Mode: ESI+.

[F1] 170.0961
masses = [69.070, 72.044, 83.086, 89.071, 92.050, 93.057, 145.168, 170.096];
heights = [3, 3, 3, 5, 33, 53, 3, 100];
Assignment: The ion is C12H12N+. Estimated probability 1.00. Observed at 13.7 min. Collision energy 40.
Annotated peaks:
  92.050: C6H6N+ (C6H6 lost)
  93.057: C6H7N+•
  170.096: C12H12N+ (precursor)

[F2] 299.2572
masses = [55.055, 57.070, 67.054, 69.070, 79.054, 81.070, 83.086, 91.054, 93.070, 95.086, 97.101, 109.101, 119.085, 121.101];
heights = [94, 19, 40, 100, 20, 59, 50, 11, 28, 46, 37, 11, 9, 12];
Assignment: The ion is C18H35O3+. Estimated probability 1.00. Observed at 13.7 min. Collision energy 40.
Annotated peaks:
  55.055: C4H7+
  57.070: C4H9+
  67.054: C5H7+
  69.070: C5H9+
  79.054: C6H7+
  81.070: C6H9+
  83.086: C6H11+
  91.054: C7H7+
  93.070: C7H9+
  95.086: C7H11+
  97.101: C7H13+
  109.101: C8H13+
  119.085: C9H11+
  121.101: C9H13+

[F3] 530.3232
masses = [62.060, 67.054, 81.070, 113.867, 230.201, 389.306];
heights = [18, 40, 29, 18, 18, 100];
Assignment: LPE 22:4, C27H48NO7P, [M+H]+; lysophosphatidylethanolamine by its class-specific fragments. Observed at 13.7 min. Collision energy 40.
Annotated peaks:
  62.060: C2H8NO+
  67.054: C5H7+
  81.070: C6H9+
  389.306: C25H41O3+

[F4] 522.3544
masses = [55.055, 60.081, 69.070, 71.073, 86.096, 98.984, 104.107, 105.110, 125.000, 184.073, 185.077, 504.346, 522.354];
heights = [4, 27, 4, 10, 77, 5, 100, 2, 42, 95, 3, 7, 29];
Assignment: lysophosphatidylcholine; LPC 18:1; C26H52NO7P; [M+H]+. Observed at 13.8 min. Collision energy 40.
Annotated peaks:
  55.055: C4H7+
  60.081: C3H10N+
  86.096: C5H12N+
  98.984: H4O4P+
  104.107: C5H14NO+
  125.000: C2H6O4P+
  184.073: C5H15NO4P+
  504.346: C26H51NO6P+ (H2O lost)
  522.354: C26H53NO7P+ (precursor)

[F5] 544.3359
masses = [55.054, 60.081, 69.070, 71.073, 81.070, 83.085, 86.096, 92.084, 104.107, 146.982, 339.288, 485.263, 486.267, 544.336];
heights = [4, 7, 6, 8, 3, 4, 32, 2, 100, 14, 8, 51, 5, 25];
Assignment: LPC 18:1, C26H52NO7P, [M+Na]+ (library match). Observed at 13.8 min. Collision energy 40.
Annotated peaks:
  81.070: C6H9+
  83.085: C6H11+
  86.096: C5H12N+
  104.107: C5H14NO+
  146.982: C2H5NaO4P+
  339.288: C21H39O3+
  485.263: C23H43NaO7P+ (C3H9N lost)
  544.336: C26H52NNaO7P+ (precursor)

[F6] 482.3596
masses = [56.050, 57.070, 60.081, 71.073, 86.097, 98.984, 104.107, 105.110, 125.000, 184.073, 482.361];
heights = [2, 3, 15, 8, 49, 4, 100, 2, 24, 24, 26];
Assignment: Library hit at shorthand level: LPC O-16:0 | C24H52NO6P | [M+H]+. The spectrum gives chain length, not branching or attachment site. Observed at 13.8 min. Collision energy 40.
Annotated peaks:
  56.050: C3H6N+
  57.070: C4H9+
  60.081: C3H10N+
  86.097: C5H12N+
  98.984: H4O4P+
  104.107: C5H14NO+
  125.000: C2H6O4P+
  184.073: C5H15NO4P+
  482.361: C24H53NO6P+ (precursor)

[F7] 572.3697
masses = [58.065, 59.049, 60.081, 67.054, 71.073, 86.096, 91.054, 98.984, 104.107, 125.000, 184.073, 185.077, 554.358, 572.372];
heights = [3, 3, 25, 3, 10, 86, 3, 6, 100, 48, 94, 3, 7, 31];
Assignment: [M+H]+ of LPC 22:4, C30H54NO7P (rule-based lipid annotation). Observed at 13.8 min. Collision energy 40.
Annotated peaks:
  60.081: C3H10N+
  86.096: C5H12N+
  98.984: H4O4P+
  104.107: C5H14NO+
  125.000: C2H6O4P+
  184.073: C5H15NO4P+
  572.372: C30H55NO7P+ (precursor)

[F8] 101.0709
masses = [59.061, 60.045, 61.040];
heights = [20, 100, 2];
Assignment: The ion is C4H9N2O+. Estimated probability 1.00. Observed at 14.0 min. Collision energy 40.
Annotated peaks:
  59.061: C2H7N2+ (C2H2O lost)
  60.045: C2H6NO+ (C2H3N lost)

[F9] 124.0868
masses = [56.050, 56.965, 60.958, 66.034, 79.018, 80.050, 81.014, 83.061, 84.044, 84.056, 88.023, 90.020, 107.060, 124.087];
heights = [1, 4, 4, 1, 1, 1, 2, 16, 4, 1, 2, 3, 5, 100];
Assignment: The ion is C6H10N3+. Estimated probability 1.00. Observed at 14.1 min. Collision energy 40.
Annotated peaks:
  56.050: C3H6N+ (C3H4N2 lost)
  66.034: C4H4N+ (C2H6N2 lost)
  80.050: C5H6N+ (CH4N2 lost)
  83.061: C4H7N2+ (C2H3N lost)
  84.056: C3H6N3+ (C3H4 lost)
  107.060: C6H7N2+ (NH3 lost)
  124.087: C6H10N3+ (precursor)

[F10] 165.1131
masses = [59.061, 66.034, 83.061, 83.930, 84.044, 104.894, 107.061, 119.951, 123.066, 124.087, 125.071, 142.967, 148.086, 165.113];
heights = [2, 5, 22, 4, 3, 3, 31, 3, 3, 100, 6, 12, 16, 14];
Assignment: The ion is C8H13N4+. Estimated probability 1.00. Observed at 14.1 min. Collision energy 40.
Annotated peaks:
  66.034: C4H4N+ (C4H9N3 lost)
  83.061: C4H7N2+ (C4H6N2 lost)
  107.061: C6H7N2+ (C2H6N2 lost)
  124.087: C6H10N3+ (C2H3N lost)
  148.086: C8H10N3+ (NH3 lost)
  165.113: C8H13N4+ (precursor)

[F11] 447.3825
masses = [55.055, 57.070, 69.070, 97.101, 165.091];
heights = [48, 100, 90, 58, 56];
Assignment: The ion is C29H51O3+. Estimated probability 0.98. Observed at 14.1 min. Collision energy 40.
Annotated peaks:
  55.055: C4H7+
  57.070: C4H9+
  69.070: C5H9+
  97.101: C7H13+
  165.091: C10H13O2+

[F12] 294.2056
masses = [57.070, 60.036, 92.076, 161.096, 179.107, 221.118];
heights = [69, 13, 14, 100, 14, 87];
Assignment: The ion is C17H28NO3+. Estimated probability 1.00. Observed at 14.2 min. Collision energy 40.
Annotated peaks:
  57.070: C4H9+
  161.096: C11H13O+
  179.107: C11H15O2+
  221.118: C13H17O3+ (C4H11N lost)

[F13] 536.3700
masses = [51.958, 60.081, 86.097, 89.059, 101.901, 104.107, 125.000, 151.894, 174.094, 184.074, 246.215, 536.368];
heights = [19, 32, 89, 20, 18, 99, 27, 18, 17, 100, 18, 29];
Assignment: Level 3: LPC 19:1 | C27H54NO7P | [M+H]+. Observed at 14.3 min. Collision energy 40.
Annotated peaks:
  60.081: C3H10N+
  86.097: C5H12N+
  104.107: C5H14NO+
  125.000: C2H6O4P+
  184.074: C5H15NO4P+
  536.368: C27H55NO7P+ (precursor)

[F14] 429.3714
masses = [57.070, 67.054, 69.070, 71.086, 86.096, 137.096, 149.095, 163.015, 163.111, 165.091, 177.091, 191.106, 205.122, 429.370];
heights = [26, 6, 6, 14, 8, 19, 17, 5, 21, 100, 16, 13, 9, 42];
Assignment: The ion is C29H49O2+. Estimated probability 0.98. Observed at 14.3 min. Collision energy 40.
Annotated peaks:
  57.070: C4H9+
  67.054: C5H7+
  69.070: C5H9+
  71.086: C5H11+
  137.096: C9H13O+
  149.095: C10H13O+
  163.111: C11H15O+
  165.091: C10H13O2+
  177.091: C11H13O2+
  191.106: C12H15O2+
  205.122: C13H17O2+
  429.370: C29H49O2+ (precursor)
Candidates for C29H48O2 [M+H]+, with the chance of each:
  0.26 Cc1c(C)c2c(c(C)c1O)CCC(C)(C=CCC(C)CCCC(C)CCCC(C)C)O2
  0.74 something else

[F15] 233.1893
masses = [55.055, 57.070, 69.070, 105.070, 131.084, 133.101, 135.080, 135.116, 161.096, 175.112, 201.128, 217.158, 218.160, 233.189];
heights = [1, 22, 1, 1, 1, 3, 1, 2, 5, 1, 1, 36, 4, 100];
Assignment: The ion is C16H25O+. Estimated probability 0.99. Observed at 14.3 min. Collision energy 40.
Annotated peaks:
  57.070: C4H9+
  133.101: C10H13+
  135.116: C10H15+ (C6H10O lost)
  161.096: C11H13O+ (C5H12 lost)
  217.158: C15H21O+ (CH4 lost)
  233.189: C16H25O+ (precursor)

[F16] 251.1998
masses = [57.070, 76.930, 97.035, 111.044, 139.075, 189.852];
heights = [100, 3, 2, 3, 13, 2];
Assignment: The ion is C16H27O2+. Estimated probability 0.96. Observed at 14.3 min. Collision energy 40.
Annotated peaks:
  57.070: C4H9+
  139.075: C8H11O2+

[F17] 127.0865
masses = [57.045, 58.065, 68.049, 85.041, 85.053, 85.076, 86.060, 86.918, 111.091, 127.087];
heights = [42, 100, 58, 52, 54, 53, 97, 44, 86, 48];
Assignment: The ion is C6H11N2O+. Estimated probability 0.93. Observed at 14.3 min. Collision energy 40.
Annotated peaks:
  57.045: C2H5N2+ (C4H6O lost)
  58.065: C3H8N+ (C3H3NO lost)
  68.049: C4H6N+ (C2H5NO lost)
  85.076: C4H9N2+ (C2H2O lost)
  86.060: C4H8NO+ (C2H3N lost)
  127.087: C6H11N2O+ (precursor)

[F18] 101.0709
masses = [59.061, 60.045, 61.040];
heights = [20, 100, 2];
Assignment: The ion is C4H9N2O+. Estimated probability 1.00. Observed at 14.3 min. Collision energy 40.
Annotated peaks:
  59.061: C2H7N2+ (C2H2O lost)
  60.045: C2H6NO+ (C2H3N lost)

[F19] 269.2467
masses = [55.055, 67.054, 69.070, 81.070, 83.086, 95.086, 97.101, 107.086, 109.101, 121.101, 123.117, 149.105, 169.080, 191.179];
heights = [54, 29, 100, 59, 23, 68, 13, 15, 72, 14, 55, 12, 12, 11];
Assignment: The ion is C17H33O2+. Estimated probability 1.00. Observed at 14.3 min. Collision energy 40.
Annotated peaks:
  55.055: C4H7+
  67.054: C5H7+
  69.070: C5H9+
  81.070: C6H9+
  83.086: C6H11+
  95.086: C7H11+
  97.101: C7H13+
  107.086: C8H11+
  109.101: C8H13+
  121.101: C9H13+
  123.117: C9H15+
  191.179: C14H23+ (C3H10O2 lost)

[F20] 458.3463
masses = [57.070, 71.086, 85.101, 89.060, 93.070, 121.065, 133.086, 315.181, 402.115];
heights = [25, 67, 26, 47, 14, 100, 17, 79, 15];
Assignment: The ion is C25H48NO6+. Estimated probability 1.00. Observed at 14.4 min. Collision energy 40.
Annotated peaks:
  57.070: C4H9+
  71.086: C5H11+
  85.101: C6H13+
  93.070: C7H9+
  121.065: C8H9O+
  315.181: C16H27O6+

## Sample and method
Species: Canis lupus familiaris
Acquired on: Thermo Q Exactive Orbitrap
Material: serum
Run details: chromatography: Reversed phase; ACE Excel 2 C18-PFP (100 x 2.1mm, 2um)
Title: Canine Diabetes - Preliminary Evaluation of Testing Methods
